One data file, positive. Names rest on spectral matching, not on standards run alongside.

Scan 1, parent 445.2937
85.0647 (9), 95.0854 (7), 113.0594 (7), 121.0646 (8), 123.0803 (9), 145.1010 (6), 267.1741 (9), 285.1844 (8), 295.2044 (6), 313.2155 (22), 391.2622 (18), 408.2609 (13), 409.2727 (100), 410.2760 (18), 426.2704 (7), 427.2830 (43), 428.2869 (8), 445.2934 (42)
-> The ion is C27H41O5+. Retention 4.5 min.
Peak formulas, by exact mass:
85.0647 C5H9O+
95.0854 C7H11+
113.0594 C6H9O2+
121.0646 C8H9O+
123.0803 C8H11O+
145.1010 C11H13+
267.1741 C19H23O+
285.1844 C19H25O2+
295.2044 C21H27O+
313.2155 C21H29O2+
391.2622 C27H35O2+
409.2727 C27H37O3+
427.2830 C27H39O4+
445.2934 precursor

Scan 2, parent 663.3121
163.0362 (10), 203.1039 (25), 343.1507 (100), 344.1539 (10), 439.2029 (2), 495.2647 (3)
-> The ion is C36H48NaO10+. Retention 4.5 min.
Peak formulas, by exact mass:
163.0362 C7H8NaO3+
203.1039 C11H16NaO2+
343.1507 C18H24NaO5+

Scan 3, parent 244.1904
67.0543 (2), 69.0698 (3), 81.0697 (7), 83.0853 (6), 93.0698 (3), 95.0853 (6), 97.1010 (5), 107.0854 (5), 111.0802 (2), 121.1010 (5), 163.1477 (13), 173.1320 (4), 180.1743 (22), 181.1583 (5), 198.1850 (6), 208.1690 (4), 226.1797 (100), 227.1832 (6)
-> C13H26NO3+; most likely C13H25NO3 as [M+H]+. No structure assigned. Class: Fatty Acyls. Retention 4.6 min.
Peak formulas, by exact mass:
81.0697 C6H9+
83.0853 C6H11+
95.0853 C7H11+
97.1010 C7H13+
107.0854 C8H11+
163.1477 C12H19+
180.1743 C12H22N+
181.1583 C12H21O+
198.1850 C12H24NO+
226.1797 C13H24NO2+
Chance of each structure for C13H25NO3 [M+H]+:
13-amino-13-oxotridecanoic acid, NC(=O)CCCCCCCCCCCC(=O)O (in silico) (0.21)
something else (0.79)

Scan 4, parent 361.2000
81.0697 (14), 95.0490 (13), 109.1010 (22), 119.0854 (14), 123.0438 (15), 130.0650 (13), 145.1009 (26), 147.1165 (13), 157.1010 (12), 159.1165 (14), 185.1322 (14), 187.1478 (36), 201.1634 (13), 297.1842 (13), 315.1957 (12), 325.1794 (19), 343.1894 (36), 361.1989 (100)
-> The ion is C21H29O5+. Retention 4.6 min.
Peak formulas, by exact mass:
81.0697 C6H9+
95.0490 C6H7O+
109.1010 C8H13+
119.0854 C9H11+
123.0438 C7H7O2+
145.1009 C11H13+
147.1165 C11H15+
157.1010 C12H13+
159.1165 C12H15+
185.1322 C14H17+
187.1478 C14H19+
201.1634 C15H21+
297.1842 C20H25O2+
315.1957 C20H27O3+
325.1794 C21H25O3+
343.1894 C21H27O4+
361.1989 precursor

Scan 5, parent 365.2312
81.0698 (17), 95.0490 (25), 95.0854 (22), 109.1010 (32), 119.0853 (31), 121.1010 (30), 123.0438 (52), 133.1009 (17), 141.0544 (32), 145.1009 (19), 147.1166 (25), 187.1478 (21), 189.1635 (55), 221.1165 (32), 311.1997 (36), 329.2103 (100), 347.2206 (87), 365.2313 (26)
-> The ion is C21H33O5+. Retention 4.6 min.
Peak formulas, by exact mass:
81.0698 C6H9+
95.0490 C6H7O+
95.0854 C7H11+
109.1010 C8H13+
119.0853 C9H11+
123.0438 C7H7O2+
133.1009 C10H13+
141.0544 C7H9O3+
145.1009 C11H13+
147.1166 C11H15+
187.1478 C14H19+
189.1635 C14H21+
221.1165 C13H17O3+
311.1997 C21H27O2+
329.2103 C21H29O3+
347.2206 C21H31O4+
365.2313 precursor

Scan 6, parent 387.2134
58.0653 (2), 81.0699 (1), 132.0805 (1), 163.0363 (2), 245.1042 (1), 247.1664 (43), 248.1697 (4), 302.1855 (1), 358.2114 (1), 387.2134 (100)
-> C21H32NaO5+; most likely C21H32O5 as [M+Na]+. No structure assigned. Retention 4.6 min.
Peak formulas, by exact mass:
247.1664 C14H24NaO2+
387.2134 precursor
Chance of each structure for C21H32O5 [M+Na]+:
Talarolutin B, CC1CC(=O)C2=C(O1)OC1(C)CCC3C(C)(C)C(O)CC(O)C3(C)C1C2 (0.21)
Tricycloalternarene 6a, CC(CCC(O)C(C)(C)O)C1=CCC2(C)OC3=C(CC12)C(=O)CCC3O (0.11)
Tricycloalternarene E, CC(CO)CCCC(C)C1=CCC2(C)OC3=C(CC12O)C(=O)C(O)CC3 (0.11)
Tricycloalternarene 6b, CC(CCC(O)C(C)(C)O)C1=CCC2(C)OC3=C(CC12)C(=O)C(O)CC3 (0.08)
something else (0.49)

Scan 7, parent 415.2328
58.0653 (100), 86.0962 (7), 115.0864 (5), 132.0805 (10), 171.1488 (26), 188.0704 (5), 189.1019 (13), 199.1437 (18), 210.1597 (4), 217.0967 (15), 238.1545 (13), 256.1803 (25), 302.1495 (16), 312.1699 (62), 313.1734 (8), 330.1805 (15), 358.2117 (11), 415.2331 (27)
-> Neutral formula C22H30N4O4 ([M+H]+); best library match Tentoxin, SMILES CC(C)CC1NC(=O)C(C)N(C)C(=O)CNC(=O)C(=Cc2ccccc2)N(C)C1=O. A positional isomer or stereoisomer could give the same spectrum. Retention 4.6 min.
Peak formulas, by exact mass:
58.0653 C3H8N+
86.0962 C5H12N+
115.0864 C5H11N2O+
132.0805 C9H10N+
171.1488 C9H19N2O+
188.0704 C11H10NO2+
189.1019 C11H13N2O+
199.1437 C10H19N2O2+
210.1597 C11H20N3O+
217.0967 C12H13N2O2+
238.1545 C12H20N3O2+
256.1803 C16H22N3+
302.1495 C16H20N3O3+
312.1699 C18H22N3O2+
330.1805 C18H24N3O3+
358.2117 C20H28N3O3+
415.2331 precursor

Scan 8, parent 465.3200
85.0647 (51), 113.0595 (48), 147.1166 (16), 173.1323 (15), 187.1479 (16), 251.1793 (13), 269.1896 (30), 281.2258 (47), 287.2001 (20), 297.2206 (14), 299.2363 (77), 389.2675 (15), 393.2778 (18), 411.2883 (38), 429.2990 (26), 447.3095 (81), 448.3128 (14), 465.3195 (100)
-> The ion is C27H45O6+. Retention 4.6 min.
Peak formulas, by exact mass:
85.0647 C5H9O+
113.0595 C6H9O2+
147.1166 C11H15+
173.1323 C13H17+
187.1479 C14H19+
251.1793 C19H23+
287.2001 C19H27O2+
299.2363 C21H31O+
389.2675 C24H37O4+
393.2778 C27H37O2+
411.2883 C27H39O3+
429.2990 C27H41O4+
447.3095 C27H43O5+
465.3195 precursor

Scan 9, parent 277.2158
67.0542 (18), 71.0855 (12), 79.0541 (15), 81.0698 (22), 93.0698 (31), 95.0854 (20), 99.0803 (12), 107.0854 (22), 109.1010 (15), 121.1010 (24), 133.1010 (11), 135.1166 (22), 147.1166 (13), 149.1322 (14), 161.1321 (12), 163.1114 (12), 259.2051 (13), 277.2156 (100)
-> The ion is C18H29O2+. Retention 4.6 min.
Peak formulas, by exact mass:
67.0542 C5H7+
71.0855 C5H11+
79.0541 C6H7+
81.0698 C6H9+
93.0698 C7H9+
95.0854 C7H11+
99.0803 C6H11O+
107.0854 C8H11+
109.1010 C8H13+
133.1010 C10H13+
135.1166 C10H15+
147.1166 C11H15+
149.1322 C11H17+
161.1321 C12H17+
163.1114 C11H15O+
259.2051 C18H27O+
277.2156 precursor

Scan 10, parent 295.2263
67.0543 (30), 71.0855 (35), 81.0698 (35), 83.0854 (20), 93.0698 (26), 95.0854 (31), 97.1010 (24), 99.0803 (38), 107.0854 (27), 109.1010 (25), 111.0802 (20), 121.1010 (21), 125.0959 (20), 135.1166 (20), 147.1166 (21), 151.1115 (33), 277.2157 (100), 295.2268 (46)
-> The ion is C18H31O3+. Retention 4.6 min.
Peak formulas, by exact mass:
67.0543 C5H7+
71.0855 C5H11+
81.0698 C6H9+
83.0854 C6H11+
93.0698 C7H9+
95.0854 C7H11+
97.1010 C7H13+
99.0803 C6H11O+
107.0854 C8H11+
109.1010 C8H13+
111.0802 C7H11O+
125.0959 C8H13O+
135.1166 C10H15+
147.1166 C11H15+
151.1115 C10H15O+
277.2157 C18H29O2+
295.2268 precursor

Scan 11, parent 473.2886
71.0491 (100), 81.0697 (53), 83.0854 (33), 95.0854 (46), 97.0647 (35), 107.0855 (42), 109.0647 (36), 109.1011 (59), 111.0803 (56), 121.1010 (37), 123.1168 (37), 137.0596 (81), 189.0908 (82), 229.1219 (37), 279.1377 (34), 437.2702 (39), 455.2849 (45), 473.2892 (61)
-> The ion is C28H41O6+. Retention 4.7 min.
Peak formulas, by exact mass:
71.0491 C4H7O+
81.0697 C6H9+
83.0854 C6H11+
95.0854 C7H11+
97.0647 C6H9O+
107.0855 C8H11+
109.0647 C7H9O+
109.1011 C8H13+
111.0803 C7H11O+
123.1168 C9H15+
137.0596 C8H9O2+
189.0908 C12H13O2+
229.1219 C15H17O2+
473.2892 precursor

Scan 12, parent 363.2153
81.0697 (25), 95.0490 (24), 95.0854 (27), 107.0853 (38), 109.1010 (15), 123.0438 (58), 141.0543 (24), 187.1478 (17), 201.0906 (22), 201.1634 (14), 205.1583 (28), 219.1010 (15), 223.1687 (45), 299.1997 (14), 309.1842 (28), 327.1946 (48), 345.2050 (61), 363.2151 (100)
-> C21H31O5+; most likely C21H30O5 as [M+H]+. No structure assigned. Class: Prenol lipids. Retention 4.7 min.
Peak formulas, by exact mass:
81.0697 C6H9+
95.0490 C6H7O+
95.0854 C7H11+
107.0853 C8H11+
109.1010 C8H13+
123.0438 C7H7O2+
141.0543 C7H9O3+
187.1478 C14H19+
201.0906 C13H13O2+
201.1634 C15H21+
205.1583 C14H21O+
219.1010 C13H15O3+
223.1687 C14H23O2+
299.1997 C20H27O2+
309.1842 C21H25O2+
327.1946 C21H27O3+
345.2050 C21H29O4+
363.2151 precursor
Chance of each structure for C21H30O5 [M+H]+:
Tricycloalternarene K, CC(CCCC(C)C1=CCC2(C)OC3=C(CC12)C(=O)CCC3O)C(=O)O (0.08)
CC(CCCC(C)C1=CCC2(C)OC3=C(CC12)C(=O)C(O)CC3)C(=O)O (0.04)
CC(C=O)=CCCC(C)C1=CCC(C)(O)C1CC1=C(O)CCC(O)C1=O (0.03)
something else (0.85)

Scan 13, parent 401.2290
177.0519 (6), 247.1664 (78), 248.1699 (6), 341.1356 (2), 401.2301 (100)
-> C22H34NaO5+; most likely C22H34O5 as [M+Na]+. No structure assigned. Class: Prenol lipids. Retention 4.8 min.
Peak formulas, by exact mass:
177.0519 C8H10NaO3+
247.1664 C14H24NaO2+
401.2301 precursor
Chance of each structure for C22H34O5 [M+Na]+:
Tricycloalternarene 7b, COC1CCC2=C(CC3C(C(C)CCC(O)C(C)(C)O)=CCC3(C)O2)C1=O (0.09)
Tricycloalternarene 7a, COC1CCC(=O)C2=C1OC1(C)CC=C(C(C)CCC(O)C(C)(C)O)C1C2 (0.07)
something else (0.84)

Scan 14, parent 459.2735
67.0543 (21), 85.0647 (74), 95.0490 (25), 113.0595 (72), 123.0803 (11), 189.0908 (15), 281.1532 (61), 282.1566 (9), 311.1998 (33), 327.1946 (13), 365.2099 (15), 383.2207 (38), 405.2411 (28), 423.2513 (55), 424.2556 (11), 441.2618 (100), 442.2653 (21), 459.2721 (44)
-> The ion is C27H39O6+. Retention 4.8 min.
Peak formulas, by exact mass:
67.0543 C5H7+
85.0647 C5H9O+
95.0490 C6H7O+
113.0595 C6H9O2+
123.0803 C8H11O+
189.0908 C12H13O2+
281.1532 C19H21O2+
311.1998 C21H27O2+
327.1946 C21H27O3+
365.2099 C24H29O3+
383.2207 C24H31O4+
405.2411 C27H33O3+
423.2513 C27H35O4+
441.2618 C27H37O5+
459.2721 precursor

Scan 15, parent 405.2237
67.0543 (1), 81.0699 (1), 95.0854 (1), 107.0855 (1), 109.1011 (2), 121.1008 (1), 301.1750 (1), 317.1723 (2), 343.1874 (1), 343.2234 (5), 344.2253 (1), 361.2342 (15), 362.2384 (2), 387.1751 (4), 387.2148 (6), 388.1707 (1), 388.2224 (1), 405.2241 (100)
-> C21H34NaO6+; most likely C21H34O6 as [M+Na]+. No structure assigned. Retention 4.8 min.
Peak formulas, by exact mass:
67.0543 C5H7+
81.0699 C6H9+
95.0854 C7H11+
107.0855 C8H11+
109.1011 C8H13+
317.1723 C17H26NaO4+
343.1874 C19H28NaO4+
343.2234 C20H32NaO3+
361.2342 C20H34NaO4+
387.2148 C21H32NaO5+
405.2241 precursor
Chance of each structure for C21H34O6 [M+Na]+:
Sarcostin, CC(O)C1(O)CCC2(O)C3(O)CC=C4CC(O)CCC4(C)C3CC(O)C12C (0.05)
CCC1CC(C)C(=O)C=CC=CC(C)C(C)OC(=O)CC(O)C(OC)C1O (0.04)
Stemphyloxin I, CCC(CO)C1C(C)(O)C(=O)C2CC(C)(O)CC(C)C2C1(C)C(=O)C=CO (0.04)
something else (0.87)

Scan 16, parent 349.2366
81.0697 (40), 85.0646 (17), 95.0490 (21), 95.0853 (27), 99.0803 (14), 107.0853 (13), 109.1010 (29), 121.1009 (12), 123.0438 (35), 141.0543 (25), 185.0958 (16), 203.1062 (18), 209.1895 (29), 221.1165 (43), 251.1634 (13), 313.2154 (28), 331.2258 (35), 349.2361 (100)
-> The ion is C21H33O4+. Retention 4.8 min.
Peak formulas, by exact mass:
81.0697 C6H9+
85.0646 C5H9O+
95.0490 C6H7O+
95.0853 C7H11+
99.0803 C6H11O+
107.0853 C8H11+
109.1010 C8H13+
123.0438 C7H7O2+
141.0543 C7H9O3+
185.0958 C13H13O+
203.1062 C13H15O2+
209.1895 C14H25O+
221.1165 C13H17O3+
251.1634 C15H23O3+
313.2154 C21H29O2+
331.2258 C21H31O3+
349.2361 precursor

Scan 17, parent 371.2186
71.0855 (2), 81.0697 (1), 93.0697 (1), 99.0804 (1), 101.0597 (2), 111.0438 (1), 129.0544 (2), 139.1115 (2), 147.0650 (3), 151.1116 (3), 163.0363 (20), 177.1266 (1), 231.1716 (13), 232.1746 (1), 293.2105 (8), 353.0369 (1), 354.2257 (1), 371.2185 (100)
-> C21H32NaO4+; most likely C21H32O4 as [M+Na]+. No structure assigned. Retention 4.8 min.
Peak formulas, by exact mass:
71.0855 C5H11+
81.0697 C6H9+
93.0697 C7H9+
99.0804 C6H11O+
101.0597 C5H9O2+
111.0438 C6H7O2+
129.0544 C6H9O3+
139.1115 C9H15O+
147.0650 C6H11O4+
151.1116 C10H15O+
163.0363 C7H8NaO3+
177.1266 C12H17O+
231.1716 C14H24NaO+
293.2105 C18H29O3+
371.2185 precursor

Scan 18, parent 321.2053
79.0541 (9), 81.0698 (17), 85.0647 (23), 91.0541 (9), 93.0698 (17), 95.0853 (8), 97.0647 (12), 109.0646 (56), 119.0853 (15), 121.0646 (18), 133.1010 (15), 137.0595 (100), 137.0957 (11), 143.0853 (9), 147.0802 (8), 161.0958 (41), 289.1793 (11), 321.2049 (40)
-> The ion is C19H29O4+. Retention 4.8 min.
Peak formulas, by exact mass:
79.0541 C6H7+
81.0698 C6H9+
85.0647 C5H9O+
91.0541 C7H7+
93.0698 C7H9+
95.0853 C7H11+
97.0647 C6H9O+
109.0646 C7H9O+
119.0853 C9H11+
121.0646 C8H9O+
133.1010 C10H13+
137.0595 C8H9O2+
137.0957 C9H13O+
143.0853 C11H11+
147.0802 C10H11O+
161.0958 C11H13O+
289.1793 C18H25O3+
321.2049 precursor

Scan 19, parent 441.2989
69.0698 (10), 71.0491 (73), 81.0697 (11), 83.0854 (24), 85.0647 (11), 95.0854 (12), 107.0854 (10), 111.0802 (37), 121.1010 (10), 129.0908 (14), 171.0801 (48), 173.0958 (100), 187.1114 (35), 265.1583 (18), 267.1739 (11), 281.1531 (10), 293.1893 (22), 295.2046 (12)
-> The ion is C28H41O4+. Retention 4.8 min.
Peak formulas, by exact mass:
69.0698 C5H9+
71.0491 C4H7O+
81.0697 C6H9+
83.0854 C6H11+
85.0647 C5H9O+
95.0854 C7H11+
107.0854 C8H11+
111.0802 C7H11O+
129.0908 C7H13O2+
171.0801 C12H11O+
173.0958 C12H13O+
187.1114 C13H15O+
265.1583 C19H21O+
267.1739 C19H23O+
281.1531 C19H21O2+
293.1893 C21H25O+
295.2046 C21H27O+

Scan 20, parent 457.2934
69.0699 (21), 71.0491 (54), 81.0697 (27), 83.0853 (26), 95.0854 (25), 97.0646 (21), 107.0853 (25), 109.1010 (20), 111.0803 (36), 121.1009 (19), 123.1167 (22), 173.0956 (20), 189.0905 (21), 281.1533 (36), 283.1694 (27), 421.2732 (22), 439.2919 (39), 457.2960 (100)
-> The ion is C28H41O5+. Retention 4.9 min.
Peak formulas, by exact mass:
69.0699 C5H9+
71.0491 C4H7O+
81.0697 C6H9+
83.0853 C6H11+
95.0854 C7H11+
97.0646 C6H9O+
107.0853 C8H11+
109.1010 C8H13+
111.0803 C7H11O+
123.1167 C9H15+
173.0956 C12H13O+
189.0905 C12H13O2+
281.1533 C19H21O2+
283.1694 C19H23O2+
421.2732 C28H37O3+
457.2960 precursor

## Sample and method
Source: Alternaria
Acquired on: Q Exactive
Method: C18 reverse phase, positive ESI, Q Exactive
Material: fungal culture extract
Time: 3 weeks
Extract: ethyl acetate
Dataset: Chemical and Genetic Fungal Diversity
Accession: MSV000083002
